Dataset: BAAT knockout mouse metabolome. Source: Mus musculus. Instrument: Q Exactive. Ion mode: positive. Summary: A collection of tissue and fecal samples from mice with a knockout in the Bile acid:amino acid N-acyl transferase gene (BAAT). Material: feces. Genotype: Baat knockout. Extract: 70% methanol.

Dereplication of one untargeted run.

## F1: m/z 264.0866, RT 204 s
264.0856 20 C13H14NO5+ (precursor)
218.0812 3
190.0498 8 C10H8NO3+
178.8527 2
162.0549 100 C9H8NO2+
160.0755 2
144.0445 5 C9H6NO+
134.0600 5 C8H8NO+
116.0497 2
104.0529 12
86.0961 6
84.0804 2
84.0736 1
81.9374 2
70.0651 7 C4H8N+
69.8885 2
61.0107 5
58.0653 2
57.0531 2
56.0498 9 C3H6N+
Ion formula probably C13H14NO5+. Possibly formed in the source.

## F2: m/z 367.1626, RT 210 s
350.1340 29
349.0016 5
324.1573 5 C15H27KNO4+
293.1142 3
287.0547 6
281.1494 100 C14H21N2O4+
238.1444 3
189.1023 4 C11H13N2O+
182.0810 4 C9H12NO3+
147.0916 72 C9H11N2+
136.0757 3
120.0808 8 C8H10N+
110.0711 4
99.0439 2
86.0964 7 C5H12N+
84.0808 13 C5H10N+
84.0445 4 C4H6NO+
72.0807 3
70.0652 6 C4H8N+
69.0336 5 C4H5O+
58.0653 3
57.0336 5 C3H5O+
Ion formula C16H28KN2O5+; adduct and structure open. Another ion of the same compound would help confirm this.

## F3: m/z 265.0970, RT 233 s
265.0966 100 C16H13N2O2+ (precursor)
248.1281 4
247.0860 5 C16H11N2O+
221.1073 20 C15H13N2+
219.0916 34 C15H11N2+
206.0833 12 C14H10N2+•
184.1385 3
166.0857 5
144.0469 3
135.9707 3
131.0489 4 C9H7O+
122.0709 12
120.0807 29
116.0702 3
105.0697 3 C8H9+
100.0750 3
72.0806 12
55.0544 5 C4H7+
Ion C16H13N2O2+, likely [M+H]+ of C16H12N2O2; structure open.

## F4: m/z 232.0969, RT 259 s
232.0975 3 C13H14NO3+ (precursor)
214.1440 4
204.1012 2
196.1328 2
186.0913 100 C12H12NO+
184.0966 5
184.0755 6 C12H10NO+
174.1281 3
158.0962 4
143.0733 2
131.0490 5 C9H7O+
130.0650 7 C9H8N+
120.0808 5 C8H10N+
117.0369 13
107.0490 7 C7H7O+
103.0539 11 C8H7+
91.0541 7 C7H7+
89.0419 3
86.0963 5
79.0541 6 C6H7+
70.0650 3
69.0333 2
Ion formula C13H14NO3+; adduct and structure open.
Chance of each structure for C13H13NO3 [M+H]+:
8% 2-(furan-2-ylamino)-3-phenylpropanoic acid, O=C(O)C(Cc1ccccc1)Nc1ccco1
4% O=C(O)C(Cc1ccccc1)N1CC=CC1=O (in silico)
88% not listed

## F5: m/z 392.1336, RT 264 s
357.0962 100 C19H17O7+
314.0792 8
297.0760 43 C17H13O5+
269.0813 9 C16H13O4+
203.0700 12 C12H11O3+
195.0651 14 C10H11O4+
188.0703 17 C11H10NO2+
181.0491 27 C9H9O4+
161.0598 10 C10H9O2+
149.0598 18 C9H9O2+
149.0236 8 C8H5O3+
146.0598 19
121.0642 8 C8H9O+
120.0802 8
118.0648 12
107.0855 7 C8H11+
107.0485 7 C7H7O+
105.0699 7 C8H9+
95.0490 9 C6H7O+
91.0539 7 C7H7+
81.0699 8 C6H9+
70.0653 10
Ion formula C19H22NO8+; adduct and structure open.
